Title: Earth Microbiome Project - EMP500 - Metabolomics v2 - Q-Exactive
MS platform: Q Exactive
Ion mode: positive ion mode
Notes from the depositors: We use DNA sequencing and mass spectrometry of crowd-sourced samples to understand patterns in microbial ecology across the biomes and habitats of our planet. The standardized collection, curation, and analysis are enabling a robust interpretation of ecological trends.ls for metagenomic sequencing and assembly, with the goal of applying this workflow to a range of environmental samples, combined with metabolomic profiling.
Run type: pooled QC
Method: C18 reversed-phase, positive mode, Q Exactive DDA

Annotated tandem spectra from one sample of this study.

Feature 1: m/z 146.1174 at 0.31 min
[60.081,34] = C3H10N+
[84.081,4] = C5H10N+
[86.060,6] = C4H8NO+
[86.096,5] = C5H12N+
[87.044,81] = C4H7O2+
[100.024,7]
[104.070,4] = C4H10NO2+
[104.901,3]
[104.908,2]
[105.003,5]
[118.035,4]
[124.015,3]
[128.019,17]
[146.117,100] = C7H16NO2+ precursor
Best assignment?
Ion formula C7H16NO2+; adduct and structure open.
Structure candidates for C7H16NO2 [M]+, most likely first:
  Acetylcholine, CC(=O)OCC[N+](C)(C)C: 0.35
  1-acetyloxyethyl(trimethyl)azanium, CC(=O)OC(C)[N+](C)(C)C: 0.03
  2-formyloxypropyl(trimethyl)azanium, CC(C[N+](C)(C)C)OC=O: 0.03
  Deoxycarnitine, C[N+](C)(C)CCCC(=O)O: 0.03
  something else: 0.56

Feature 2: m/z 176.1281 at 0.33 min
[57.034,1]
[60.081,31] = C3H10N+
[71.049,2] = C4H7O+
[75.044,2] = C3H7O2+
[85.028,35] = C4H5O2+
[117.054,34] = C5H9O3+
[152.938,2]
[176.128,100] = C8H18NO3+ precursor
Which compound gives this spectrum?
Ion formula C8H18NO3+; adduct and structure open.
Structure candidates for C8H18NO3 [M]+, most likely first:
  (3-carboxy-2-methoxypropyl)-trimethylazanium, COC(CC(=O)O)C[N+](C)(C)C: 0.11
  [(2R)-2-hydroxy-4-methoxy-4-oxobutyl]-trimethylazanium, COC(=O)CC(O)C[N+](C)(C)C: 0.04
  something else: 0.85

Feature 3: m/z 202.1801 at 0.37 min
[62.060,15] = C2H8NO+
[85.065,3] = C5H9O+
[100.024,6]
[102.091,51] = C5H12NO+
[118.035,2]
[123.117,3] = C9H15+
[146.117,2] = C7H16NO2+
[156.997,3]
[179.981,4]
[197.992,4]
[202.180,100] = C11H24NO2+ precursor
Annotation?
Tentative: 4-Hydroxy-1-(2-hydroxyethyl)-2,2,6,6-tetramethylpiperidine (C11H23NO2, [M+H]+), CC1(C)CC(O)CC(C)(C)N1CCO, or a close isomer.

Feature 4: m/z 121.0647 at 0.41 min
[53.039,4] = C4H5+
[56.965,4]
[61.011,3]
[62.019,6]
[77.039,3] = C6H5+
[84.960,43]
[91.054,30] = C7H7+
[93.070,46] = C7H9+
[95.049,16] = C6H7O+
[97.007,12]
[102.970,12]
[103.054,40] = C8H7+
[105.044,2]
[121.065,100] = C8H9O+ precursor
Identity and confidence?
Ion formula C8H9O+; adduct and structure open. May be an in-source fragment.

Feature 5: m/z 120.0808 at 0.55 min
[78.997,2]
[84.960,1]
[91.054,2] = C7H7+
[93.070,9] = C7H9+
[95.049,1]
[97.008,13]
[102.013,1]
[103.054,29] = C8H7+
[120.081,100] = C8H10N+ precursor
What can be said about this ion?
Ion formula C8H10N+; adduct and structure open.

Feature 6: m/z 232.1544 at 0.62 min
[60.081,6] = C3H10N+
[67.980,4]
[84.959,5]
[85.028,100] = C4H5O2+
[93.891,4]
[103.943,4]
[122.092,4]
[161.144,4]
[172.099,5]
[173.081,14] = C8H13O4+
[232.154,21] = C11H22NO4+ precursor
What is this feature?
Fragments are those of a acylcarnitine. Mass fits CAR 4:0, C11H21NO4, as [M+H]+.

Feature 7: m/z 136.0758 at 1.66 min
[53.939,4]
[55.935,6]
[56.965,9]
[64.998,3]
[90.948,5]
[91.054,100] = C7H7+
[92.057,3]
[107.950,4]
[136.075,20] = C8H10NO+ precursor
Best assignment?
Ion formula C8H10NO+; adduct and structure open. Likely class: Benzene and substituted derivatives.

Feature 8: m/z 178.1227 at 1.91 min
[54.084,5]
[58.066,20] = C3H8N+
[70.911,5]
[91.054,13] = C7H7+
[96.027,6]
[119.049,46] = C8H7O+
[178.122,100] = C11H16NO+ precursor
What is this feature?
Ion formula C11H16NO+; adduct and structure open.
Structure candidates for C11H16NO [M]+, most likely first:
  (3-formylphenyl)methyl-trimethylazanium, C[N+](C)(C)Cc1cccc(C=O)c1: 0.34
  (2-formylphenyl)methyl-trimethylazanium, C[N+](C)(C)Cc1ccccc1C=O: 0.27
  trimethyl(phenacyl)azanium, C[N+](C)(C)CC(=O)c1ccccc1: 0.16
  (4-formylphenyl)methyl-trimethylazanium, C[N+](C)(C)Cc1ccc(C=O)cc1: 0.04
  something else: 0.19

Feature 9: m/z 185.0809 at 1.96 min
[84.960,4]
[110.036,7]
[125.060,45] = C7H9O2+
[139.038,4] = C7H7O3+
[153.055,100] = C8H9O3+
[154.062,30] = C8H10O3+•
[170.058,6]
[185.081,30] = C9H13O4+ precursor
What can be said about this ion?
Neutral formula C9H12O4 ([M+H]+); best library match 3,4,5-Trimethoxyphenol, SMILES c1(OC)cc(O)cc(OC)c1OC. Compound class: Phenols.

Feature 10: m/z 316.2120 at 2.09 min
[62.060,7] = C2H8NO+
[81.070,7] = C6H9+
[84.081,4]
[102.091,100] = C5H12NO+
[123.117,25] = C9H15+
[128.107,5] = C7H14NO+
[316.212,33] = C16H30NO5+ precursor
Annotation?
Likely formula C16H29NO5 ([M+H]+, ion C16H30NO5+). Likely class: Fatty Acyls.
Structure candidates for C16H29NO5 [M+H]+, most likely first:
  COC(=O)CCC(=O)OCCN1C(C)(C)CC(O)CC1(C)C: 0.11
  CC1(C)CC(OC(=O)CCCC(=O)O)CC(C)(C)N1CCO (in silico): 0.03
  COC(=O)CCC(=O)OC1CC(C)(C)N(CCO)C(C)(C)C1 (in silico): 0.03
  something else: 0.83

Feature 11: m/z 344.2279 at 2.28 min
[87.044,4] = C4H7O2+
[89.060,100] = C4H9O2+ (piece *CCOCCO)
[133.086,77] = C6H13O3+ (piece *CCOCCOCCO)
[177.112,14] = C8H17O4+ (piece *CCOCCOCCOCCO)
[283.176,4]
[327.201,26] = C14H31O8+
Which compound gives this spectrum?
C14H30O8, seen as [M+NH4]+; assigned to heptaethylene glycol, OCCOCCOCCOCCOCCOCCOCCO.
Structure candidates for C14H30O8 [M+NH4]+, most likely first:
  heptaethylene glycol, OCCOCCOCCOCCOCCOCCOCCO: 0.96
  something else: 0.04

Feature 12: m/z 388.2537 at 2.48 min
[87.044,3]
[89.060,100] = C4H9O2+ (piece *CCOCCO)
[133.086,58] = C6H13O3+ (piece *CCOCCOCCO)
[177.112,17] = C8H17O4+ (piece *CCOCCOCCOCCO)
[371.227,17] = C16H35O9+
What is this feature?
C16H34O9, seen as [M+NH4]+; assigned to Octaethylene glycol, OCCOCCOCCOCCOCCOCCOCCOCCO. Likely class: Organooxygen compounds.
Structure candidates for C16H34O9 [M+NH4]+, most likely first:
  Octaethylene glycol, OCCOCCOCCOCCOCCOCCOCCOCCO: 0.91
  something else: 0.09

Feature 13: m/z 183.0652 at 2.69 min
[53.039,4] = C4H5+
[67.055,3] = C5H7+
[95.049,81] = C6H7O+
[105.045,4]
[113.964,6]
[123.044,100] = C7H7O2+
[131.974,3]
[140.047,29] = C7H8O3+•
[155.070,35] = C8H11O3+
[183.065,10] = C9H11O4+ precursor
What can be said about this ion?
Syringaldehyde, C9H10O4, [M+H]+, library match (level 2). SMILES COc1cc(C=O)cc(OC)c1O. Compound class: Benzenoids > Phenols.

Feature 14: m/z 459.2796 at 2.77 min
[87.044,8] = C4H7O2+
[89.060,100] = C4H9O2+ (piece *CCOCCO)
[133.086,52] = C6H13O3+ (piece *CCOCCOCCO)
[177.112,10] = C8H17O4+ (piece *CCOCCOCCOCCO)
What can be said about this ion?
C20H42O11, seen as [M+H]+; assigned to decaethylene glycol, OCCOCCOCCOCCOCCOCCOCCOCCOCCOCCO. Likely class: Organooxygen compounds.
Structure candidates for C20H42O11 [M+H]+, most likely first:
  decaethylene glycol, OCCOCCOCCOCCOCCOCCOCCOCCOCCOCCO: 0.92
  something else: 0.08

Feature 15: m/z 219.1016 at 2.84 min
[81.070,5] = C6H9+
[129.070,17] = C10H9+
[131.086,18] = C10H11+
[141.070,16] = C11H9+
[157.065,17] = C11H9O+
[159.080,27] = C11H11O+
[169.065,13] = C12H9O+
[169.207,6]
[174.068,40] = C11H10O2+•
[175.075,12] = C11H11O2+
[186.067,14] = C12H10O2+•
[189.091,100] = C12H13O2+
[201.091,38] = C13H13O2+
[219.101,77] = C13H15O3+ precursor
Best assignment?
Ion formula C13H15O3+; adduct and structure open.

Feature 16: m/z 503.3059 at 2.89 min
[87.044,9] = C4H7O2+
[89.060,100] = C4H9O2+ (piece *CCOCCO)
[133.086,47] = C6H13O3+ (piece *CCOCCOCCO)
[177.112,10] = C8H17O4+ (piece *CCOCCOCCOCCO)
What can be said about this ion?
Putatively undecaethylene glycol (C22H46O12, [M+H]+): OCCOCCOCCOCCOCCOCCOCCOCCOCCOCCOCCO

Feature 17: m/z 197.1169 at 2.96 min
[93.070,11] = C7H9+
[105.070,5] = C8H9+
[107.085,39] = C8H11+
[109.065,5] = C7H9O+
[119.086,4] = C9H11+
[121.065,4] = C8H9O+
[133.101,37] = C10H13+
[135.117,52] = C10H15+
[137.060,4] = C8H9O2+
[137.096,5] = C9H13O+
[151.112,5] = C10H15O+
[161.096,27] = C11H13O+
[179.106,100] = C11H15O2+
[197.117,76] = C11H17O3+ precursor
Identity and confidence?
C11H16O3, seen as [M+H]+. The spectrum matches Loliolide, CC1(C)CC(O)CC2(C)OC(=O)C=C12 (MSI level 2). Belongs to Benzofurans.

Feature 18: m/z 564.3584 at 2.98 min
[87.044,9] = C4H7O2+
[89.060,100] = C4H9O2+ (piece *CCOCCO)
[131.070,4] = C6H11O3+
[133.086,57] = C6H13O3+ (piece *CCOCCOCCO)
[177.112,15] = C8H17O4+ (piece *CCOCCOCCOCCO)
[221.138,3] = C10H21O5+ (piece *CCOCCOCCOCCOCCO)
Which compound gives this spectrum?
[M+NH4]+ of dodecaethylene glycol (C24H50O13); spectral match. OCCOCCOCCOCCOCCOCCOCCOCCOCCOCCOCCOCCO. (Organic oxygen compounds > Organooxygen compounds)

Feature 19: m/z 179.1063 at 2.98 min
[91.054,6] = C7H7+
[93.070,13] = C7H9+
[105.070,10] = C8H9+
[107.085,19] = C8H11+
[109.101,5] = C8H13+
[112.049,4]
[118.901,4]
[119.085,7] = C9H11+
[132.859,5]
[133.101,36] = C10H13+
[155.975,8]
[161.096,29] = C11H13O+
[177.008,4]
[179.107,100] = C11H15O2+ precursor
What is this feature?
Ion formula C11H15O2+; adduct and structure open.

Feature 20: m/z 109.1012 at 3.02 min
[55.055,7] = C4H7+
[67.055,100] = C5H7+
[67.935,10]
[69.070,4]
[72.937,4]
[79.054,6] = C6H7+
[81.070,33] = C6H9+
[86.006,11]
[87.004,43]
[90.948,3]
[96.009,8]
[107.086,4]
[109.101,88] = C8H13+ precursor
Annotation?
Ion formula C8H13+; adduct and structure open.

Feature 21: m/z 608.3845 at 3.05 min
[87.044,12] = C4H7O2+
[89.060,100] = C4H9O2+
[131.070,4]
[133.086,56] = C6H13O3+
[177.112,12] = C8H17O4+
Identity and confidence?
[M+NH4]+ of C26H54O14. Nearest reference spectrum HO-PEG13-OH, OCCOCCOCCOCCOCCOCCOCCOCCOCCOCCOCCOCCOCCO; the fit is partial, so an isomer is as likely.

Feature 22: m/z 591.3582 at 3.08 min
[68.959,3]
[87.044,14] = C4H7O2+
[89.060,100] = C4H9O2+ (piece *CCOCCO)
[93.952,4]
[106.903,3]
[133.086,57] = C6H13O3+ (piece *CCOCCOCCO)
[177.112,14] = C8H17O4+ (piece *CCOCCOCCOCCO)
[190.073,4]
[321.757,4]
[336.337,4]
[574.201,4]
Which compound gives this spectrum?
C26H54O14, seen as [M+H]+; assigned to HO-PEG13-OH, OCCOCCOCCOCCOCCOCCOCCOCCOCCOCCOCCOCCOCCO. Likely class: Organooxygen compounds.
Structure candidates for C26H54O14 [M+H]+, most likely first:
  HO-PEG13-OH, OCCOCCOCCOCCOCCOCCOCCOCCOCCOCCOCCOCCOCCO: 0.96
  something else: 0.04

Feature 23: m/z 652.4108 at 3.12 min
[87.044,15] = C4H7O2+
[89.060,100] = C4H9O2+
[131.070,5] = C6H11O3+
[133.086,54] = C6H13O3+
[177.112,15] = C8H17O4+
Identity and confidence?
C28H58O15, [M+NH4]+: HO-PEG14-OH or an isomer (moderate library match). O(CCOCCOCCO)CCOCCOCCOCCOCCOCCOCCOCCOCCOCCOCCO

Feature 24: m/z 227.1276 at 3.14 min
[55.055,13] = C4H7+
[67.054,18] = C5H7+
[79.054,12] = C6H7+
[81.070,8] = C6H9+
[83.086,10] = C6H11+
[90.977,18]
[93.070,6] = C7H9+
[97.101,40] = C7H13+
[107.086,14] = C8H11+
[109.101,9] = C8H13+
[125.096,54] = C8H13O+
[171.102,8] = C9H15O3+
[189.112,31] = C9H17O4+
[227.127,100] = C12H19O4+ precursor
What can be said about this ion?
Ion formula C12H19O4+; adduct and structure open.

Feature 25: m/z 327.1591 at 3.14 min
[73.029,26] = C3H5O2+
[80.055,21]
[87.044,12] = C4H7O2+
[89.060,100]
[102.068,21]
[124.080,9]
[131.049,8] = C9H7O+
[133.065,20] = C9H9O+
[133.086,51]
[137.060,42] = C8H9O2+
[151.075,8] = C9H11O2+
[163.075,41] = C10H11O2+
[164.105,8]
[177.112,12]
Annotation?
Ion formula C20H23O4+; adduct and structure open.

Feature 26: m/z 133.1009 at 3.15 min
[55.055,2] = C4H7+
[76.083,2]
[79.054,2] = C6H7+
[89.060,12]
[91.054,4] = C7H7+
[105.070,20] = C8H9+
[118.078,2]
[131.085,3]
[133.101,100] = C10H13+ precursor
Which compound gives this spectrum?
Ion formula C10H13+; adduct and structure open.

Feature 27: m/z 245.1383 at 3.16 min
[55.055,21] = C4H7+
[57.034,16] = C3H5O+
[67.055,12] = C5H7+
[69.034,7] = C4H5O+
[79.054,5] = C6H7+
[81.070,7] = C6H9+
[83.086,30] = C6H11+
[97.101,89] = C7H13+
[107.086,20] = C8H11+
[125.096,100] = C8H13O+
[135.080,9] = C9H11O+
[171.102,17] = C9H15O3+
[189.112,78] = C9H17O4+
[245.138,67] = C12H21O5+ precursor
What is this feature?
Ion formula C12H21O5+; adduct and structure open.

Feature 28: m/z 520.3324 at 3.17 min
[87.044,9] = C4H7O2+
[89.060,100] = C4H9O2+ (piece *CCOCCO)
[133.086,68] = C6H13O3+ (piece *CCOCCOCCO)
[177.112,16] = C8H17O4+ (piece *CCOCCOCCOCCO)
What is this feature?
Neutral formula C22H46O12 ([M+NH4]+); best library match undecaethylene glycol, SMILES OCCOCCOCCOCCOCCOCCOCCOCCOCCOCCOCCO. Belongs to Organooxygen compounds.

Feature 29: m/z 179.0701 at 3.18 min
[55.018,32] = C3H3O+
[91.054,10] = C7H7+ benzyl/tropylium
[105.070,18] = C8H9+
[119.049,35] = C8H7O+
[121.028,4]
[123.043,4] = C7H7O2+ (piece *c1ccc(O)c(OC)c1)
[128.951,5]
[133.065,14] = C9H9O+
[133.101,4]
[146.036,6]
[147.044,100] = C9H7O2+ coumaroyl acylium
[155.975,7]
[161.060,61] = C10H9O2+
[179.070,52] = C10H11O3+ precursor
Identity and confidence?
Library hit: Coniferyl aldehyde; C10H10O3; [M+H]+; COc1cc(C=CC=O)ccc1O.

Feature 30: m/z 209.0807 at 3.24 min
[55.018,100] = C3H3O+
[103.054,24] = C8H7+
[117.033,13] = C8H5O+
[121.065,35] = C8H9O+
[125.060,11]
[131.049,22] = C9H7O+
[145.028,45] = C9H5O2+
[149.060,58] = C9H9O2+
[153.055,15] = C8H9O3+ (piece *c1cc(OC)c(O)c(OC)c1)
[176.047,9]
[177.055,100] = C10H9O3+ feruloyl acylium
[181.086,15]
[191.070,58] = C11H11O3+
[209.081,57] = C11H13O4+ precursor
Best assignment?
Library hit: Sinapaldehyde; C11H12O4; [M+H]+; C(=CC=O)c1cc(OC)c(O)c(OC)c1.

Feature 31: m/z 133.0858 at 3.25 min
[89.060,100] = C4H9O2+
[91.054,10]
[105.070,43]
[114.044,5]
Which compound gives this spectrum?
Ion formula C6H13O3+; adduct and structure open.
Structure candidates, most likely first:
  Triethylene glycol, OCCOCCOCCO as [M+H-H2O]+: 0.30
  Paraldehyde, CC1OC(C)OC(C)O1 as [M+H]+: 0.11
  9-Crown-3, C1COCCOCCO1 as [M+H]+: 0.07
  something else: 0.52

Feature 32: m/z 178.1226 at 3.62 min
[56.965,5]
[58.066,18] = C3H8N+
[91.054,11] = C7H7+
[95.016,6]
[119.049,58] = C8H7O+
[146.961,8]
[172.942,7]
[178.123,100] = C11H16NO+ precursor
What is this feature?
Ion formula C11H16NO+; adduct and structure open.
Structure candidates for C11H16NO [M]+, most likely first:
  (3-formylphenyl)methyl-trimethylazanium, C[N+](C)(C)Cc1cccc(C=O)c1: 0.34
  (2-formylphenyl)methyl-trimethylazanium, C[N+](C)(C)Cc1ccccc1C=O: 0.27
  trimethyl(phenacyl)azanium, C[N+](C)(C)CC(=O)c1ccccc1: 0.16
  (4-formylphenyl)methyl-trimethylazanium, C[N+](C)(C)Cc1ccc(C=O)cc1: 0.04
  something else: 0.19

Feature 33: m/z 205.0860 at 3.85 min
[113.964,9]
[115.054,13] = C9H7+
[117.070,40] = C9H9+
[131.974,8]
[145.065,100] = C10H9O+
[155.061,13]
[161.059,5] = C10H9O2+
[173.060,82] = C11H9O2+
[190.063,7]
[205.086,20] = C12H13O3+ precursor
Which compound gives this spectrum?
Ion formula C12H13O3+; adduct and structure open.
